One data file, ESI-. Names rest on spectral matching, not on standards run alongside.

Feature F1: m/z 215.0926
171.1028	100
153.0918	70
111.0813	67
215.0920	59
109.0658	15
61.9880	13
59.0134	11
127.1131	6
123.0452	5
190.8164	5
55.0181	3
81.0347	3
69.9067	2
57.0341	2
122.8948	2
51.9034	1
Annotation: Fragment formulas: 171.1028 C9H15O3-, 153.0918 C9H13O2-, 111.0813 C7H11O-, 109.0658 C7H9O-. The ion is C10H15O5-.

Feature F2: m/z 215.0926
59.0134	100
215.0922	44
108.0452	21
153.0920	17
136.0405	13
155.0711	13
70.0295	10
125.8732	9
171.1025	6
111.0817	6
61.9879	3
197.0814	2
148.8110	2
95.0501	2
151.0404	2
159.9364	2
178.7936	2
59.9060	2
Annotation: Main product ions: 171.1025 C9H15O3-, 155.0711 C8H11O3-, 153.0920 C9H13O2-, 59.0134 C2H3O2-. The ion is C10H15O5-.

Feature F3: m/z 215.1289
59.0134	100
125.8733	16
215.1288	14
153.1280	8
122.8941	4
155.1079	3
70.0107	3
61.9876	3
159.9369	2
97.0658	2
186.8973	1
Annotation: Fragments: 153.1280 C10H17O-, 59.0134 C2H3O2-. Ion C11H19O4-, likely [M-H]- of C11H20O4; structure open.
Chance of each structure for C11H20O4 [M-H]-: 3-hydroxy-9-(oxiran-2-yl)nonanoic acid, O=C(O)CC(O)CCCCCCC1CO1 45% | CC(=O)CCCCCCC(O)CC(=O)O (in silico) 3% | something else 52%

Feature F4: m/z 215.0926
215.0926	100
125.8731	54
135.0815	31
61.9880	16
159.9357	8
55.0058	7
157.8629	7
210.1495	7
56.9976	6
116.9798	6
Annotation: Unassigned.

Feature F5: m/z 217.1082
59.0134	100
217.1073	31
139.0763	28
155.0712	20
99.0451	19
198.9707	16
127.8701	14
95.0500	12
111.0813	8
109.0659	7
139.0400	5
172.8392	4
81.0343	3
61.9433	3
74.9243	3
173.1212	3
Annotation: The ion is C10H17O5-.

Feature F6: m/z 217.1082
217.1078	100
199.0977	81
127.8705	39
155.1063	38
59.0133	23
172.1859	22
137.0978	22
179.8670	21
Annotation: Assigned ions: 199.0977 C10H15O4-, 137.0978 C9H13O-, 59.0133 C2H3O2-. Ion C10H17O5-, likely [M-H]- of C10H18O5; structure open.
Chance of each structure for C10H18O5 [M-H]-: 2-Hydroxydecanedioic acid, O=C(O)CCCCCCCC(O)C(=O)O 12% | 6-tert-butyl-3,4-dihydroxyoxane-2-carboxylic acid, CC(C)(C)C1CC(O)C(O)C(C(=O)O)O1 5% | Hydroxysebacic acid, O=C(O)CCCCCCC(O)CC(=O)O 4% | 5-Hydroxysebacate, O=C(O)CCCCC(O)CCCC(=O)O 3% | something else 76%

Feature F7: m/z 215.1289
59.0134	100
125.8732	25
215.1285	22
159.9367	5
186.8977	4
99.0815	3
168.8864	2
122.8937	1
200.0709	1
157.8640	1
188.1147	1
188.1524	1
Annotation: Ion C11H19O4-, likely [M-H]- of C11H20O4; structure open.
Chance of each structure for C11H20O4 [M-H]-: 3-hydroxy-9-(oxiran-2-yl)nonanoic acid, O=C(O)CC(O)CCCCCCC1CO1 45% | CC(=O)CCCCCCC(O)CC(=O)O (in silico) 3% | something else 52%

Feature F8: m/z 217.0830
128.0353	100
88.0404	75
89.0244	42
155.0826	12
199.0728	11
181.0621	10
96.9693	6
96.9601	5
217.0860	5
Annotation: Neutral losses: H2O (water) to 199.0728, C5H7NO3 (pyroglutamic acid) to 88.0404. Formula C8H14N2O5, ion [M-H]-. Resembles Gamma-Glutamylalanine (CC(NC(=O)CCC(N)C(=O)O)C(=O)O) but not peak for peak; possibly an isomer. Compound class: Carboxylic acids and derivatives. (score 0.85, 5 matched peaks).
